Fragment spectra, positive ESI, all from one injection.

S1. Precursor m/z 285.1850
81.0706/17 = C6H9+
95.0862/16 = C7H11+
107.0859/15 = C8H11+
119.0860/15 = C9H11+
121.1015/14 = C9H13+
133.0652/29 = C9H9O+
133.1014/18 = C10H13+
157.1014/15
173.1325/18 = C13H17+
183.1174/21 = C14H15+
197.1330/17 = C15H17+ (loss of C4H8O2)
201.1281/19 = C14H17O+ (loss of C5H8O)
225.1277/20 = C16H17O+ (loss of C3H8O)
225.1638/14 = C17H21+ (loss of C2H4O2)
239.1803/16 = C18H23+ (loss of CH2O2)
267.1742/19
271.1904/20
285.1855/100 = C19H25O2+ (precursor)
Interpretation: The ion is C19H25O2+. Eluted at 615 s.

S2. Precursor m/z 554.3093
81.0706/14 = C6H9+
95.0861/28 = C7H11+
101.0240/18 = C4H5O3+
107.0861/8 = C8H11+
109.0652/13 = C7H9O+
109.1020/14 = C8H13+
119.0865/10 = C9H11+
123.0814/9 = C8H11O+
123.1174/10 = C9H15+
135.0811/10 = C9H11O+
142.0268/35 = C2H9NO4P+
145.1011/8
155.0712/8 = C8H11O3+
173.0820/8 = C8H13O4+
175.0605/26 = C7H11O5+
184.0739/11 = C5H15NO4P+
313.2735/40
413.2903/100 = C23H41O6+
Interpretation: The ion is C25H49NO10P+. Class: Glycerophospholipids. Eluted at 618 s.

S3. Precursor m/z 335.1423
107.0861/12 = C8H11+
109.1016/7 = C8H13+
119.0861/7 = C9H11+
133.1015/9 = C10H13+
147.1169/9 = C11H15+
175.1118/11 = C12H15O+
195.0585/7 = C9H11N2OS+
235.0902/91 = C12H15N2OS+
257.1110/11 = C15H17N2S+ (loss of C2H6O3)
262.0899/71 = C14H16NO2S+ (loss of C3H7NO)
275.1215/100 = C15H19N2OS+ (loss of C2H4O2)
279.0803/27 = C13H15N2O3S+ (loss of C4H8)
286.0898/47 = C16H16NO2S+ (loss of CH7NO)
289.1816/6
317.1325/76 = C17H21N2O2S+ (loss of H2O)
317.1745/12
318.1789/6
335.1437/33 = C17H23N2O3S+ (precursor)
Interpretation: Level 4: C17H22N2O3S | [M+H]+. Eluted at 552 s.

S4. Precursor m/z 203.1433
95.0858/3 = C7H11+
105.0704/8 = C8H9+ (loss of C6H10O)
107.0859/3 = C8H11+ (loss of C6H8O)
119.0860/8 = C9H11+ (loss of C5H8O)
133.1011/8 = C10H13+ (loss of C4H6O)
143.0856/8 = C11H11+ (loss of C3H8O)
145.1012/6
147.0809/5 = C10H11O+ (loss of C4H8)
147.1172/4 = C11H15+ (loss of C3H4O)
157.1014/11
159.1171/5 = C12H15+ (loss of C2H4O)
161.0964/7 = C11H13O+ (loss of C3H6)
161.1327/4 = C12H17+ (loss of C2H2O)
170.1093/3 = C13H14+•
175.1119/6 = C12H15O+ (loss of C2H4)
175.1482/7 = C13H19+ (loss of CO)
185.1329/11 = C14H17+ (loss of H2O)
203.1433/100 = C14H19O+ (precursor)
Interpretation: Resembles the [M+H-H2O]+ spectrum of 3-(2-methylpropyl)-3a,4,5,6-tetrahydro-2-benzofuran-1(3h)-one (CC(C)CC1OC(=O)C2=CCCCC21, m/z 177.1274); the precursor differs by +C2H2. (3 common, 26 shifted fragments) Ion formula C14H19O+. Most simply C2H2 more (two carbons and a double bond), position undetermined. The link is tentative. Eluted at 614 s.

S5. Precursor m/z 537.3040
259.1681/2
303.1925/10
309.1303/4
321.2044/8 = C17H30NaO4+
385.2710/3
393.1881/6
411.2000/2
429.2617/12 = C24H38NaO5+
447.2720/3 = C24H40NaO6+ (loss of C3H6O3)
519.2934/56 = C27H44NaO8+ (loss of H2O)
537.3046/100 = C27H46NaO9+ (precursor)
Interpretation: Likely formula C27H46O9 ([M+Na]+, ion C27H46NaO9+). Eluted at 579 s.

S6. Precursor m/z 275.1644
107.0859/17 = C8H11+
119.0858/18 = C9H11+
145.1010/20
157.1015/20
159.1173/18 = C12H15+
171.1169/17 = C13H15+
173.0965/14
173.1327/18 = C13H17+
187.1116/16 = C13H15O+ (loss of C4H8O2)
187.1481/15 = C14H19+ (loss of C3H4O3)
211.1482/21 = C16H19+ (loss of CH2O2 + H2O)
213.1631/14
215.1088/16
215.1434/23 = C15H19O+ (loss of C2H4O2)
217.1228/21 = C14H17O2+ (loss of C3H6O)
229.1590/35 = C16H21O+ (loss of CH2O2)
257.1540/59 = C17H21O2+ (loss of H2O)
275.1647/100 = C17H23O3+ (precursor)
Interpretation: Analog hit: Damsin | C=C1C(=O)OC2C1CCC(C)C1CCC(=O)C12C | [M+H]+ | delta +26.0157 | +C2H2. (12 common, 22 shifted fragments) Ion C17H23O3+, neutral C17H22O3. The scaffold is a hypothesis. Eluted at 552 s.

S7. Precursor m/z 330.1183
109.0653/20 = C7H9O+
159.0809/22 = C11H11O+
163.0756/20 = C10H11O2+
203.0709/27 = C12H11O3+
221.0817/33 = C12H13O4+
231.0654/34 = C13H11O4+ (loss of CH9NO4)
231.1019/28
249.0750/63
249.1132/35
267.0852/68
269.1503/21
277.0711/42 = C14H13O6+ (loss of 2 H2O + NH3)
277.1053/46
295.0821/100 = C14H15O7+ (loss of H2O + NH3)
295.1189/55
312.1088/37 = C14H18NO7+ (loss of H2O)
313.0931/78 = C14H17O8+ (loss of NH3)
313.1299/34
Interpretation: The ion is C14H20NO8+. Eluted at 104 s.

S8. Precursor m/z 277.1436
93.0704/12 = C7H9+
139.0754/12
157.1015/17
165.0914/27
171.1168/12 = C13H15+
175.1120/15 = C12H15O+
185.1328/15 = C14H17+ (loss of C2H4O4)
189.0915/28 = C12H13O2+ (loss of C4H8O2)
189.1279/16 = C13H17O+ (loss of C3H4O3)
203.1069/25 = C13H15O2+ (loss of C3H6O2)
213.1275/17 = C15H17O+ (loss of CH2O2 + H2O)
215.1069/23
217.1227/31 = C14H17O2+ (loss of C2H4O2)
231.1382/100 = C15H19O2+ (loss of CH2O2)
241.1225/35 = C16H17O2+ (loss of 2 H2O)
259.1338/66 = C16H19O3+ (loss of H2O)
259.1698/23
277.1449/41 = C16H21O4+ (precursor)
Interpretation: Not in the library, but it fragments like a known compound (CC(C(=O)O)=C1CCC2(C)CCC(=O)C(C)C2C1=O) offset by +12.0000 = +C. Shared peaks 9, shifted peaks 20. Likely C16H20O4, observed as [M+H]+. The scaffold is a hypothesis. Eluted at 543 s.

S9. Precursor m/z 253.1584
109.0653/7 = C7H9O+
156.0937/12 = C12H12+•
167.0860/7 = C13H11+ (loss of C5H10O)
170.1091/17 = C13H14+•
171.1171/29 = C13H15+ (loss of C5H6O)
179.0859/9 = C14H11+ (loss of C4H10O)
181.1016/6 = C14H13+ (loss of C4H8O)
183.1175/12 = C14H15+ (loss of C4H6O)
194.1094/21 = C15H14+•
195.1177/12 = C15H15+ (loss of C3H6O)
205.1022/9 = C16H13+ (loss of C2H8O)
207.1175/9 = C16H15+ (loss of C2H6O)
209.1323/34
211.1480/29
220.1248/100 = C17H16+•
235.1484/56 = C18H19+ (loss of H2O)
238.1364/8
253.1591/60 = C18H21O+ (precursor)
Interpretation: The ion is C18H21O+. Eluted at 659 s.

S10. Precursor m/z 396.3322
81.0705/3
85.1018/24 = C6H13+
89.0603/100 = C4H9O2+
93.0706/4
95.0861/3
109.1016/4
119.0861/3
131.0861/4
133.0862/60 = C6H13O3+
151.0966/4 = C6H15O4+
177.1123/11 = C8H17O4+
195.1224/3
229.2172/6
239.1491/28 = C10H23O6+
273.2420/4
379.3062/32 = C20H43O6+ (loss of NH3)
Interpretation: Likely formula C20H42O6 ([M+NH4]+, ion C20H46NO6+). Class: Organooxygen compounds. Eluted at 621 s.
Possible structures for C20H42O6 [M+NH4]+ (probability): 2-[2-[2-[2-(2-decoxyethoxy)ethoxy]ethoxy]ethoxy]ethanol, CCCCCCCCCCOCCOCCOCCOCCOCCO 0.52; CCCCC(C)CCCCOCCOCCOCCOCCOCCO 0.06; CCCCCCC(C)CCOCCOCCOCCOCCOCCO 0.05; CC(C)CCCCCCCOCCOCCOCCOCCOCCO 0.04; CCCCCC(C)CCCOCCOCCOCCOCCOCCO 0.04; not listed 0.29

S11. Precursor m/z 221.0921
111.0448/5 = C6H7O2+
129.0550/3
130.0652/18 = C9H8N+ (loss of C2H5NO3)
132.0441/10 = C8H6NO+ (loss of C3H7NO2)
157.0762/9 = C10H9N2+ (loss of CH2O2 + H2O)
158.0601/35 = C10H8NO+ (loss of CH5NO2)
161.0710/4
161.0965/4
175.0869/100 = C10H11N2O+ (loss of CH2O2)
176.0705/4
176.1071/3
177.1024/14 = C10H13N2O+ (loss of CO2)
193.0618/4 = C9H9N2O3+ (loss of C2H4)
193.0976/6 = C10H13N2O2+ (loss of CO)
203.0823/34 = C11H11N2O2+ (loss of H2O)
203.1181/15
204.0667/4 = C11H10NO3+ (loss of NH3)
221.0932/83 = C11H13N2O3+ (precursor)
Interpretation: The ion is C11H13N2O3+. Eluted at 103 s.

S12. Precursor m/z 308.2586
84.0815/6 = C5H10N+
87.0448/16 = C4H7O2+
98.0606/15 = C5H8NO+
102.0555/7 = C4H8NO2+
104.0711/57 = C4H10NO2+
116.0710/38 = C5H10NO2+
170.1178/40 = C9H16NO2+
172.1334/37 = C9H18NO2+
184.1336/20 = C10H18NO2+
231.1380/6
238.1805/32 = C14H24NO2+ (loss of C5H10)
240.1960/72 = C14H26NO2+ (loss of C5H8)
245.1538/8
273.1488/14
290.1785/6
291.1236/10
291.1593/21
308.2587/100 = C19H34NO2+ (precursor)
Interpretation: Ion formula probably C19H34NO2+. Eluted at 421 s.

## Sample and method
Source given for the study: environmental samples
Acquired on: Q Exactive
Preparation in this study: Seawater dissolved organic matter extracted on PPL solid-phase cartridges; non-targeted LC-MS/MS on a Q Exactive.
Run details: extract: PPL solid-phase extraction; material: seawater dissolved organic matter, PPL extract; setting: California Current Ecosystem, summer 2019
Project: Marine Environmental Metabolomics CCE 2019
